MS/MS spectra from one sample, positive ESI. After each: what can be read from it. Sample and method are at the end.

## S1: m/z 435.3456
67.054,744 <C5H7+>
69.069,224 <C5H9+>
81.069,999 <C6H9+>
83.085,210 <C6H11+>
93.069,229 <C7H9+>
95.085,939 <C7H11+>
107.085,231 <C8H11+>
109.100,428 <C8H13+>
119.085,191 <C9H11+>
121.100,261 <C9H13+>
123.116,217 <C9H15+>
135.116,212 <C10H15+>
279.231,194
291.231,239
293.246,187
399.324,549 <C27H43O2+>
417.335,641 <C27H45O3+>
435.344,809 <precursor>
Annotation: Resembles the [M+H]+ spectrum of a known compound (CC(=O)OC(C)(C)C1CCC(C)(C2CCC3(C)C2CCC2C4(C)CCC(O)C(C)(C)C4CCC23C)O1, m/z 503.4095); the precursor differs by -C5H8. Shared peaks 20, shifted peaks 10. Ion C27H47O4+, neutral C27H46O4. Treat the relationship as a lead only. tR 14.3 min.

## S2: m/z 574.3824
55.054,45 <C4H7+>
57.069,65 <C4H9+>
67.054,93 <C5H7+>
69.069,72 <C5H9+>
71.085,40 <C5H11+>
81.069,102 <C6H9+>
83.085,59 <C6H11+>
86.096,199 <C5H12N+>
93.069,40 <C7H9+>
95.085,122 <C7H11+>
97.100,44 <C7H13+>
104.106,999 <C5H14NO+>
109.100,56 <C8H13+>
121.100,48 <C9H13+>
146.981,191 <C2H5NaO4P+>
369.335,94
515.309,415 <C25H49NaO7P+>
574.382,54 <precursor>
Annotation: C28H58NNaO7P+; most likely C28H58NO7P as [M+Na]+. No structure assigned. Likely class: Glycerophospholipids. tR 14.3 min.

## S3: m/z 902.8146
55.054,251 <C4H7+>
57.069,208 <C4H9+>
67.054,469 <C5H7+>
69.069,492 <C5H9+>
79.054,151 <C6H7+>
81.069,516 <C6H9+>
83.085,410 <C6H11+>
86.096,164 <C5H12N+>
93.069,197 <C7H9+>
95.085,622 <C7H11+>
97.101,293 <C7H13+>
107.085,182 <C8H11+>
109.100,375 <C8H13+>
121.100,270 <C9H13+>
135.116,228 <C10H15+>
184.073,999 <C9H12O4+•>
265.252,217
603.533,759 <C39H71O4+>
Annotation: Level 4: C57H108NO6+. tR 14.4 min.

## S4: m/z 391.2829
55.054,163 <C4H7+>
57.069,275 <C4H9+>
67.054,794 <C5H7+>
69.069,273 <C5H9+>
71.085,215 <C5H11+>
81.069,999 <C6H9+>
83.085,237 <C6H11+>
93.069,122 <C7H9+>
95.085,840 <C7H11+>
97.100,166 <C7H13+>
109.100,514 <C8H13+>
121.100,119 <C9H13+>
123.116,382 <C9H15+>
135.116,121 <C10H15+>
137.132,186 <C10H17+>
149.022,769 <C8H5O3+>
265.215,136 <C17H29O2+>
279.231,111
Annotation: Composition C24H39O4+; not identified further. tR 14.4 min.

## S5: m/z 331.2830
57.069,999 <C4H9+>
67.054,749 <C5H7+>
69.069,401 <C5H9+>
71.085,555 <C5H11+>
81.069,978 <C6H9+>
91.054,518 <C7H7+>
93.069,572 <C7H9+>
95.085,955 <C7H11+>
105.069,599 <C8H9+>
107.085,473 <C8H11+>
109.100,549 <C8H13+>
119.085,688 <C9H11+>
121.100,578 <C9H13+>
133.100,852 <C10H13+>
135.116,456 <C10H15+>
145.100,426 <C11H13+>
147.116,585 <C11H15+>
161.132,584 <C12H17+>
Annotation: Tentative composition C19H39O4+. tR 14.4 min.

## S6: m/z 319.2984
55.054,150 <C4H7+>
57.069,86 <C4H9+>
67.054,696 <C5H7+>
69.069,195 <C5H9+>
79.053,87 <C6H7+>
81.069,977 <C6H9+>
83.085,142 <C6H11+>
93.069,159 <C7H9+>
95.085,999 <C7H11+>
97.100,86 <C7H13+>
107.085,114 <C8H11+>
109.100,553 <C8H13+>
121.100,150 <C9H13+>
123.116,272 <C9H15+>
133.100,69 <C10H13+>
135.116,101 <C10H15+>
137.131,133 <C10H17+>
319.298,358 <precursor>
Annotation: Composition C22H39O+; not identified further. tR 14.4 min.

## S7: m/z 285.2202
55.054,273 <C4H7+>
57.033,320 <C3H5O+>
57.069,928 <C4H9+>
67.054,301 <C5H7+>
69.069,453 <C5H9+>
71.085,445 <C5H11+>
81.069,472 <C6H9+>
83.085,255 <C6H11+>
93.069,658 <C7H9+>
95.085,394 <C7H11+>
109.100,248 <C8H13+>
121.100,560 <C9H13+>
129.069,260 <C10H9+>
131.085,272 <C10H11+>
145.100,303 <C11H13+>
159.115,211 <C12H15+>
267.209,361 <C20H27+>
285.220,999 <precursor>
Annotation: Composition C20H29O+; not identified further. tR 14.5 min.

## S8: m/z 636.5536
67.054,228 <C5H7+>
69.069,284 <C5H9+>
81.069,306 <C6H9+>
83.085,234 <C6H11+>
95.085,357 <C7H11+>
97.100,197 <C7H13+>
184.072,587 <C9H12O4+•>
264.267,527 <C18H34N+>
265.271,197
266.278,270
267.284,200
268.298,577 <C18H38N+>
337.273,639
339.288,654
355.215,367
356.219,390
373.225,949
374.229,999
Annotation: Formula only (level 4): ion C39H74NO5+; adduct uncertain. tR 14.5 min.

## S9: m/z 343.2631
67.054,381 <C5H7+>
81.069,487 <C6H9+>
91.054,286 <C7H7+>
93.069,454 <C7H9+>
95.085,361 <C7H11+>
105.069,311 <C8H9+>
107.085,359 <C8H11+>
109.101,267 <C8H13+>
119.085,419 <C9H11+>
121.101,379 <C9H13+>
131.085,517 <C10H11+>
133.101,424 <C10H13+>
145.101,454 <C11H13+>
147.116,354 <C11H15+>
159.116,378 <C12H15+>
161.132,316 <C12H17+>
173.132,337 <C13H17+>
343.262,999 <precursor>
Annotation: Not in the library, but it fragments like FA 22:6 offset by +14.0157 = +CH2. (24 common, 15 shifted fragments) Likely C23H34O2, observed as [M+H]+. Reads as one more CH2 (methylated form or homolog). The formula is firmer than the structure. tR 14.5 min.

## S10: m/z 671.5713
57.070,71 <C4H9+>
67.054,74 <C5H7+>
79.054,63 <C6H7+>
81.069,172 <C6H9+>
83.085,78 <C6H11+>
93.069,63 <C7H9+>
95.085,183 <C7H11+>
97.101,65 <C7H13+>
109.100,111 <C8H13+>
121.100,98 <C9H13+>
147.116,100 <C11H15+>
161.132,112 <C12H17+>
175.147,87 <C13H19+>
184.072,156
303.228,999 <C18H32NaO2+>
369.349,141 <C27H45+>
387.289,72
671.572,731 <precursor>
Annotation: C45H76NaO2+; most likely C45H76O2 as [M+Na]+. No structure assigned. Likely class: Steroids and steroid derivatives. tR 14.5 min.

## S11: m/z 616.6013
56.049,27
67.054,24
69.069,18
79.054,18
81.069,35
82.064,44 <C5H8N+>
93.069,18
95.085,28
250.252,104 <C17H32N+>
262.252,999 <C18H32N+>
264.268,117 <C18H34N+>
265.271,181
266.276,66
280.262,137 <C18H34NO+>
335.218,18
337.234,167
339.250,36
354.372,22
Annotation: C41H78NO2+; most likely C41H79NO3 as [M+H-H2O]+. No structure assigned. tR 14.6 min.

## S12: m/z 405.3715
55.054,192 <C4H7+>
57.069,332 <C4H9+>
67.054,719 <C5H7+>
69.069,296 <C5H9+>
71.085,270 <C5H11+>
81.069,999 <C6H9+>
83.085,213 <C6H11+>
93.069,161 <C7H9+>
95.085,934 <C7H11+>
97.101,171 <C7H13+>
109.100,518 <C8H13+>
121.101,139 <C9H13+>
123.116,224 <C9H15+>
135.116,105 <C10H15+>
137.132,201 <C10H17+>
149.022,112
151.147,115 <C11H19+>
405.372,676 <precursor>
Annotation: Composition C27H49O2+; not identified further. tR 14.6 min.

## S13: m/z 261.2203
55.054,353 <C4H7+>
67.054,459 <C5H7+>
69.069,383 <C5H9+>
79.054,597 <C6H7+>
81.069,773 <C6H9+>
84.959,238
91.054,465 <C7H7+>
93.069,931 <C7H9+>
95.085,610 <C7H11+>
105.069,402 <C8H9+>
107.085,454 <C8H11+>
121.100,531 <C9H13+>
131.085,361 <C10H11+>
135.116,446 <C10H15+>
145.100,337 <C11H13+>
149.023,261
243.211,351
261.220,999 <precursor>
Annotation: Composition C18H29O+; not identified further. tR 14.6 min.

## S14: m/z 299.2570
55.054,374 <C4H7+>
57.069,999 <C4H9+>
67.054,186 <C5H7+>
69.069,430 <C5H9+>
71.085,446 <C5H11+>
81.069,384 <C6H9+>
83.085,385 <C6H11+>
85.100,231 <C6H13+>
93.069,100 <C7H9+>
95.085,350 <C7H11+>
97.100,256 <C7H13+>
103.074,186 <C5H11O2+>
109.100,152 <C8H13+>
117.090,107 <C6H13O2+>
121.100,100 <C9H13+>
133.100,116 <C10H13+>
268.977,200
285.008,223
Annotation: Composition C18H35O3+; not identified further. tR 14.6 min.

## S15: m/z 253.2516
55.054,280 <C4H7+>
56.049,66
57.069,999 <C4H9+>
59.049,51
67.054,326 <C5H7+>
69.069,234 <C5H9+>
71.049,55 <C4H7O+>
71.085,779 <C5H11+>
81.069,580 <C6H9+>
83.085,175 <C6H11+>
85.100,179 <C6H13+>
93.069,36 <C7H9+>
95.085,411 <C7H11+>
97.101,63 <C7H13+>
109.100,198 <C8H13+>
123.116,118 <C9H15+>
141.126,77
155.142,59
Annotation: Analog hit: stearic acid | CCCCCCCCCCCCCCCCCC(=O)O | [M+H-H2O]+ | delta -14.0157 | -CH2. (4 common, 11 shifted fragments) That gives C17H33O+. The scaffold is a hypothesis. tR 14.6 min.

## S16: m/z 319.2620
55.054,367 <C4H7+>
67.054,744 <C5H7+>
69.069,412 <C5H9+>
79.053,534 <C6H7+>
81.069,825 <C6H9+>
93.069,999 <C7H9+>
94.072,451
95.085,719 <C7H11+>
105.069,373 <C8H9+>
107.085,610 <C8H11+>
119.085,567 <C9H11+>
121.100,865 <C9H13+>
122.104,583
133.100,436 <C10H13+>
148.119,358
246.229,465
270.229,428
288.239,412
Annotation: Composition C21H35O2+; not identified further. tR 14.6 min.
Chance of each structure for C21H34O2 [M+H]+: Methasterone, CC1CC2(C)C(CCC3C2CCC2(C)C3CCC2(C)O)CC1=O (0.07); 5alpha-pregnan-20beta-ol-3-one, CC(O)C1CCC2C3CCC4CC(=O)CCC4(C)C3CCC12C (0.05); not listed (0.88)

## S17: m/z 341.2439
55.054,117 <C4H7+>
57.033,303 <C3H5O+>
57.069,999 <C4H9+>
67.054,119 <C5H7+>
69.069,154 <C5H9+>
71.085,644 <C5H11+>
73.046,82
81.069,192 <C6H9+>
83.085,154 <C6H11+>
85.100,348 <C6H13+>
89.059,33
91.057,124
95.085,278 <C7H11+>
97.100,128 <C7H13+>
109.100,129 <C8H13+>
111.116,39
123.116,56 <C9H15+>
285.278,49
Annotation: Composition C21H34NaO2+; not identified further. Another ion of the same compound would help confirm this. tR 14.6 min.

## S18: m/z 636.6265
67.054,112 <C5H7+>
69.070,112 <C5H9+>
81.070,126 <C6H9+>
83.085,123 <C6H11+>
95.085,127 <C7H11+>
184.073,266
264.268,999 <C18H34N+>
266.276,98
268.299,363 <C18H38N+>
282.278,122
337.204,141
337.273,214
338.208,166
339.288,268
355.215,611
356.218,607
373.225,873
374.228,829
Annotation: Lipid: Cer 18:1;O2/23:0 (C41H81NO3, [M+H]+). Double-bond positions are not determined. tR 14.6 min.

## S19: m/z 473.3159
57.069,96 <C4H9+>
249.066,264 <C13H14O3P+>
305.129,501 <C17H22O3P+>
361.191,999 <C21H30O3P+>
417.254,248 <C25H38O3P+>
473.314,28 <precursor>
Annotation: C29H46O3P+; most likely C29H45O3P as [M+H]+. No structure assigned. tR 14.6 min.
Chance of each structure for C29H45O3P [M+H]+: CC(C)(C)c1ccc(OP(C)(=O)Oc2ccc(C(C)(C)C)cc2C(C)(C)C)c(C(C)(C)C)c1 (0.25); bis(2,4-ditert-butylphenyl) methyl phosphite, COP(Oc1ccc(C(C)(C)C)cc1C(C)(C)C)Oc1ccc(C(C)(C)C)cc1C(C)(C)C (0.14); Cc1cc(C(C)(C)C)c(OP(O)Oc2ccc(C(C)(C)C)cc2C(C)(C)C)c(C(C)(C)C)c1 (0.11); not listed (0.50)

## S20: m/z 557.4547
55.054,118 <C4H7+>
67.054,180 <C5H7+>
69.069,159 <C5H9+>
81.069,217 <C6H9+>
83.085,106 <C6H11+>
93.069,80 <C7H9+>
95.085,197 <C7H11+>
97.100,79 <C7H13+>
105.069,117 <C8H9+>
107.084,81 <C8H11+>
109.100,113 <C8H13+>
119.084,143 <C9H11+>
131.084,77 <C10H11+>
133.100,105 <C10H13+>
145.100,78 <C11H13+>
175.147,99 <C13H19+>
539.445,78
557.455,999 <precursor>
Annotation: Level 3: related to DG 36:6, with -C3H4O (-56.0262 Da). (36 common, 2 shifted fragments) That gives C36H60O4 ([M+H]+). Treat the relationship as a lead only. tR 14.7 min.

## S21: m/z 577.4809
55.054,393 <C4H7+>
57.069,940 <C4H9+>
67.054,506 <C5H7+>
69.069,640 <C5H9+>
71.085,681 <C5H11+>
81.069,753 <C6H9+>
83.085,663 <C6H11+>
85.100,398 <C6H13+>
93.069,168 <C7H9+>
95.085,999 <C7H11+>
97.100,445 <C7H13+>
109.100,499 <C8H13+>
111.116,136 <C8H15+>
121.100,260 <C9H13+>
123.116,222 <C9H15+>
135.116,216 <C10H15+>
239.236,161 <C16H31O+>
265.252,171 <C18H33O+>
Annotation: Composition C36H65O5+; not identified further. tR 14.7 min.

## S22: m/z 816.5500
57.069,12
60.080,32
71.073,16
71.085,11
86.096,119 <C5H12N+>
87.099,19
89.059,36
98.984,11
104.106,12
124.999,79 <C2H6O4P+>
133.086,11
184.073,999 <C5H15NO4P+>
185.076,144
186.077,34
Annotation: The ion is best explained as C47H79NO8P+. tR 14.9 min.

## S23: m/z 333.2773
67.054,716 <C5H7+>
79.054,493 <C6H7+>
81.069,824 <C6H9+>
93.069,964 <C7H9+>
94.073,453
95.085,712 <C7H11+>
107.085,599 <C8H11+>
119.085,633 <C9H11+>
120.088,415
121.100,999 <C9H13+>
122.104,651
133.100,496 <C10H13+>
134.104,436
147.116,428 <C11H15+>
204.182,446
246.228,661
270.228,497
288.239,657
Annotation: Composition C22H37O2+; not identified further. tR 14.9 min.
Chance of each structure for C22H36O2 [M+H]+: Ganaxolone, CC(=O)C1CCC2C3CCC4CC(C)(O)CCC4(C)C3CCC12C (0.09); not listed (0.91)

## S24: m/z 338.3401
55.054,579 <C4H7+>
57.069,979 <C4H9+>
58.073,376
69.069,999 <C5H9+>
70.073,538
71.085,488 <C5H11+>
72.088,255
81.069,413 <C6H9+>
82.072,232
83.085,808 <C6H11+>
84.088,525
95.085,369 <C7H11+>
96.088,303
97.100,632 <C7H13+>
98.104,448
112.119,225
305.310,285
323.320,269
Annotation: Composition C22H44NO+; not identified further. May be an in-source fragment. tR 14.9 min.

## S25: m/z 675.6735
55.054,111 <C4H7+>
57.069,274 <C4H9+>
69.069,286 <C5H9+>
71.085,171 <C5H11+>
81.069,196 <C6H9+>
83.085,373 <C6H11+>
95.085,203 <C7H11+>
97.100,352 <C7H13+>
100.075,103 <C5H10NO+>
109.100,145 <C8H13+>
111.116,184 <C8H15+>
114.091,122 <C6H12NO+>
121.100,121 <C9H13+>
135.116,156 <C10H15+>
149.132,130 <C11H17+>
303.304,252 <C22H39+>
321.314,342
338.341,999 <C22H44NO+>
Annotation: Composition C44H87N2O2+; not identified further. tR 14.9 min.

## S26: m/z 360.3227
55.054,470 <C4H7+>
57.033,359 <C3H5O+>
67.054,999 <C5H7+>
69.069,362 <C5H9+>
79.053,557 <C6H7+>
81.069,934 <C6H9+>
83.085,311 <C6H11+>
91.053,715 <C7H7+>
93.069,803 <C7H9+>
95.085,790 <C7H11+>
105.069,693 <C8H9+>
107.085,285 <C8H11+>
119.085,474 <C9H11+>
121.100,364 <C9H13+>
131.084,291
133.101,403 <C10H13+>
135.116,268 <C10H15+>
346.974,282
Annotation: Composition C22H43NNaO+; not identified further. Another ion of the same compound would help confirm this. tR 15.0 min.

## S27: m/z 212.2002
55.054,882 <C4H7+>
57.069,501 <C4H9+>
69.069,999 <C5H9+>
71.085,173 <C5H11+>
81.069,252 <C6H9+>
83.085,592 <C6H11+>
86.059,142 <C4H8NO+>
95.085,302 <C7H11+>
97.064,168 <C6H9O+>
97.100,535 <C7H13+>
100.075,202 <C5H10NO+>
107.085,159 <C8H11+>
111.116,150 <C8H15+>
114.091,174 <C6H12NO+>
120.080,191
121.100,149
177.163,212
212.200,349 <precursor>
Annotation: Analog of N-Octyl-2-pyrrolidone (CCCCCCCCN1CCCC1=O); mass difference +14.0157, +CH2. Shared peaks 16, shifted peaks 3. So [M+H]+ of C13H25NO. Most simply one more CH2 (methylated form or homolog), position undetermined. Treat the relationship as a lead only. tR 15.0 min.

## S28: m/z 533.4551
55.054,154 <C4H7+>
57.069,248 <C4H9+>
67.054,443 <C5H7+>
69.069,288 <C5H9+>
71.085,207 <C5H11+>
81.069,624 <C6H9+>
83.085,301 <C6H11+>
95.085,688 <C7H11+>
97.101,183 <C7H13+>
109.100,430 <C8H13+>
121.100,278 <C9H13+>
123.116,239 <C9H15+>
135.116,183 <C10H15+>
137.132,183 <C10H17+>
279.231,492 <C18H31O2+>
497.435,278
515.443,188 <C34H59O3+>
533.454,999 <precursor>
Annotation: Composition C34H61O4+; not identified further. tR 15.1 min.

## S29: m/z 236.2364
55.054,37 <C4H7+>
56.049,13
57.069,39 <C4H9+>
67.054,41 <C5H7+>
69.069,25 <C5H9+>
70.064,16
79.054,57 <C6H7+>
81.057,34
81.069,33 <C6H9+>
82.064,416 <C5H8N+>
83.085,16
93.069,40 <C7H9+>
95.072,39
95.085,22 <C7H11+>
96.080,103 <C6H10N+>
107.085,23 <C8H11+>
110.096,13
236.236,999 <precursor>
Annotation: Composition C16H30N+; not identified further. tR 15.2 min.

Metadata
Organism: Homo sapiens
Acquired on: Orbitrap Fusion Lumos
Study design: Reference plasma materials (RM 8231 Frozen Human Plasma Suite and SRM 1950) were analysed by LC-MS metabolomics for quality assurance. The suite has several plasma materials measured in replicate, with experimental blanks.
Sample: material: plasma (NIST RM 8231 suite); method: C18 HSS T3, positive mode; extract: cold ethanol protein precipitation; group: suite 1 material C
Data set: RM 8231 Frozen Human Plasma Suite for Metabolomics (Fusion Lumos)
